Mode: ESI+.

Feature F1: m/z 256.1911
62.0605   728 C2H8NO+
67.0547   58 C5H7+
81.0701   81 C6H9+
93.0702   58 C7H9+
149.1330   43 C11H17+
167.0860   170
238.1804   1000 C14H24NO2+ (loss of H2O)
239.1648   96 C14H23O3+ (loss of NH3)
256.1910   42 C14H26NO3+ precursor
Annotation: Composition C14H26NO3+; not identified further. Confidence 0.99. Eluted at 424 s.

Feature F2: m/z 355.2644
81.0701   55 C6H9+
95.0858   49 C7H11+
105.0701   59 C8H9+
107.0857   70 C8H11+
119.0857   85 C9H11+
133.1015   77 C10H13+
145.1013   89 C11H13+
147.1169   79 C11H15+
159.1169   100 C12H15+
161.1325   50 C12H17+
185.1329   53 C14H17+
199.1485   78 C15H19+
213.1640   110 C16H21+
227.1445   49
227.1794   67 C17H23+
241.1952   48 C18H25+
245.1540   57 C16H21O2+
355.2639   1000 C24H35O2+ precursor
Annotation: Composition C24H35O2+; not identified further. Likely class: Steroids and steroid derivatives. Confidence 1.00. Eluted at 564 s.

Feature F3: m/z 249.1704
55.0547   72 C4H7+
57.0340   64 C3H5O+
67.0546   79 C5H7+
69.0703   435 C5H9+
79.0546   92 C6H7+
81.0702   269 C6H9+
83.0495   70 C5H7O+
93.0700   226 C7H9+
95.0858   132 C7H11+
97.0651   147 C6H9O+
97.1013   168 C7H13+
111.1169   101 C8H15+
121.1013   420 C9H13+
139.1119   1000 C9H15O+
157.1225   244 C9H17O2+ (loss of C3H8O3)
231.1595   768 C12H23O4+ (loss of H2O)
Annotation: Ion C12H25O5+, likely [M+H]+ of C12H24O5; structure open. Likely class: Fatty Acyls. Confidence 0.99. Eluted at 337 s.

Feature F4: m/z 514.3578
57.0340   1000 C3H5O+
59.0497   139 C3H7O+
81.0704   67 C6H9+
89.0599   390 C4H9O2+
91.8884   137
99.0806   155 C6H11O+
115.0756   229 C6H11O2+
133.0861   197 C6H13O3+
157.1228   436 C9H17O2+
177.1127   127 C8H17O4+
192.9152   59
256.2588   59
283.1755   65 C12H27O7+
Annotation: Ion C24H52NO10+, likely [M+NH4]+ of C24H48O10; structure open. Likely class: Organooxygen compounds. Confidence 0.96. Eluted at 463 s.
Chance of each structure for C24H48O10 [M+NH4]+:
17% C=CCOCC(C)OCC(C)OCC(C)OCCOCCOCCOCCOCCOCCO (in silico)
83% something else

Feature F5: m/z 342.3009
69.0701   57 C5H9+
74.0968   1000 C4H12N+
81.0701   76 C6H9+
91.8876   78
95.0859   114 C7H11+
99.0804   70 C6H11O+
256.2826   71
279.2344   122
296.3577   62
324.2449   67
Annotation: Composition C20H40NO3+; not identified further. Confidence 1.00. Eluted at 646 s.

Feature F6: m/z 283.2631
55.0549   393 C4H7+
57.0705   980 C4H9+
67.0546   498 C5H7+
69.0703   771 C5H9+
71.0860   728 C5H11+
81.0701   887 C6H9+
83.0858   763 C6H11+
85.1016   409 C6H13+
93.0701   410 C7H9+
95.0857   1000 C7H11+
97.0650   302 C6H9O+
97.1013   707 C7H13+
107.0856   514 C8H11+
109.1014   644 C8H13+
121.1014   678 C9H13+
135.1171   713 C10H15+
149.1329   454 C11H17+
247.2422   548 C18H31+ (loss of 2 H2O)
Annotation: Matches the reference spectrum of FA 18:1: C18H34O2, ion [M+H]+. The chain is known only by its carbons and double bonds. (fatty acid). Eluted at 681 s.

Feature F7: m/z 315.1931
67.0547   125 C5H7+
68.0580   36
69.0703   25 C5H9+
71.0859   28 C5H11+
81.0701   161 C6H9+
82.0734   50
83.0857   31 C6H11+
95.0857   183 C7H11+
96.0890   86
97.1015   26 C7H13+
109.1014   114 C8H13+
110.1048   65
121.1014   39 C9H13+
123.1170   47 C9H15+
124.1201   41
279.2320   45
280.2357   112
315.1935   1000 C18H28NaO3+ precursor
Annotation: Composition C18H28NaO3+; not identified further. Likely class: Fatty Acyls. Another ion of the same compound would help confirm this. Confidence 0.97. Eluted at 657 s.

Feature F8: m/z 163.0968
57.0341   202 C3H5O+
71.0495   1000 C4H7O+ (loss of C3H8O3)
89.0599   280 C4H9O2+ (loss of C3H6O2)
139.9821   87
145.0860   347 C7H13O3+ (loss of H2O)
Annotation: Composition C7H15O4+; not identified further. Likely class: Glycerolipids. Confidence 1.00. Eluted at 141 s.

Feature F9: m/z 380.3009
57.0341   1000 C3H5O+
59.0498   321 C3H7O+
69.0704   68 C5H9+
75.0198   51
81.0703   130 C6H9+
99.0805   190 C6H11O+
101.0961   72 C6H13O+
115.0756   130 C6H11O2+
117.0912   74 C6H13O2+
157.1224   531 C9H17O2+
312.9472   65
335.2439   313 C17H35O6+ (loss of C2H7N)
Annotation: Best ion formula, uncertain: C19H42NO6+. Confidence 0.53. Eluted at 468 s.

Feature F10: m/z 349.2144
67.0546   222 C5H7+
69.0703   150 C5H9+
79.0545   330 C6H7+
81.0701   409 C6H9+
83.0857   109 C6H11+
93.0701   456 C7H9+
95.0858   389 C7H11+
105.0699   108 C8H9+
107.0857   452 C8H11+
109.1014   245 C8H13+
119.0858   143 C9H11+
121.1013   566 C9H13+
133.1016   199 C10H13+
135.1169   458 C10H15+
147.1171   144 C11H15+
149.1331   255 C11H17+
277.2166   1000 C18H29O2+ (loss of H5ClO2)
313.1947   204
Annotation: Level 4: C18H33ClO4 | [M+H]+. Eluted at 591 s.

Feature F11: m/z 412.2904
57.0340   1000 C3H5O+
59.0498   306 C3H7O+
81.0703   60 C6H9+
87.0444   74 C4H7O2+
89.0598   404 C4H9O2+
99.0806   154 C6H11O+
101.0962   75 C6H13O+
115.0759   77 C6H11O2+
117.0913   59 C6H13O2+
133.0862   462 C6H13O3+
157.1228   134 C9H17O2+
177.1127   50 C8H17O4+
239.1492   137 C10H23O6+
279.1807   80 C13H27O6+
395.2639   73 C19H39O8+ (loss of NH3)
Annotation: C19H42NO8+ fits the precursor and fragments; [M+NH4]+ of C19H38O8. Structure not assigned. Eluted at 407 s.

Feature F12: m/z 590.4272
57.0705   171 C4H9+
71.0859   363 C5H11+
85.1013   197 C6H13+
87.0442   138 C4H7O2+
89.0599   1000
121.0648   237 C8H9O+
131.0712   50 C6H11O3+
133.0861   653
135.0808   52 C9H11O+
147.0810   79 C10H11O+
149.0963   44 C10H13O+
165.0916   149 C10H13O2+
177.1120   136
209.1181   69 C12H17O3+
247.2057   222 C17H27O+
291.2325   332 C19H31O2+
335.2570   41
Annotation: Ion C31H60NO9+, likely [M+NH4]+ of C31H56O9; structure open. Likely class: Phenol ethers. Confidence 0.98. Eluted at 681 s.
Chance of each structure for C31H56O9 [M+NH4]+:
42% CCCCCCCCCc1ccc(OCCOCCOCCOCCOCCOCCOCCOCCO)cc1
7% CCCCCCC(C)(C)c1ccc(OCCOCCOCCOCCOCCOCCOCCOCCO)cc1
3% CCC(C)CCC(CC)c1ccc(OCCOCCOCCOCCOCCOCCOCCOCCO)cc1
48% something else

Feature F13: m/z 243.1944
55.0548   129 C4H7+
57.0341   416 C3H5O+
67.0547   207 C5H7+
69.0703   219 C5H9+
71.0496   141 C4H7O+
81.0702   340 C6H9+
83.0859   242 C6H11+
95.0857   585 C7H11+
97.1014   393 C7H13+
107.0856   132 C8H11+
109.1014   545 C8H13+
123.1170   382 C9H15+
133.1015   160 C10H13+
135.1171   191
179.1797   229 C13H23+ (loss of CH2O2 + H2O)
189.1640   378 C14H21+ (loss of 3 H2O)
225.1853   128 C14H25O2+ (loss of H2O)
243.1948   1000 C14H27O3+ precursor
Annotation: Ion C14H27O3+, likely [M+H]+ of C14H26O3; structure open. Likely class: Fatty Acyls. Confidence 0.91. Eluted at 623 s.
Chance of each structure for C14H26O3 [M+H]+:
12% 13-keto myristic acid, CC(=O)CCCCCCCCCCCC(=O)O
88% something else

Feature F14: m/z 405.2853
69.0703   245 C5H9+
74.0968   156
75.1003   72
79.0545   67 C6H7+
81.0701   215 C6H9+
93.0701   141 C7H9+
95.0858   130 C7H11+
97.0650   105 C6H9O+
97.1015   71 C7H13+
111.1168   76 C8H15+
121.1012   307 C9H13+
137.0459   149
139.1120   553 C9H15O+
231.1596   1000 C12H23O4+
277.2149   214
295.2285   107
369.2638   90 C21H37O5+ (loss of 2 H2O)
387.2751   391 C21H39O6+ (loss of H2O)
Annotation: Ion C21H41O7+, likely [M+H]+ of C21H40O7; structure open. Confidence 0.94. Eluted at 532 s.

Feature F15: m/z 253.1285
55.0548   70 C4H7+
61.0290   65 C2H5O2+
69.0339   102 C4H5O+
73.0651   695 C4H9O+
85.0286   1000 C4H5O2+
97.0285   225 C5H5O2+
99.0440   41 C5H7O2+
109.0285   94 C6H5O2+
127.0390   212 C6H7O3+
137.0459   170
145.0496   247
211.9272   61
Annotation: Ion C10H21O7+, likely [M+H]+ of C10H20O7; structure open. Confidence 0.98. Eluted at 64 s.

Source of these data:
Mass spectrometer: Q Exactive
This injection: extract: methanol-water 4:1; material: Burger; method: reverse phase C18, positive ESI, Q Exactive
Data set: Burger ingredients common human diet
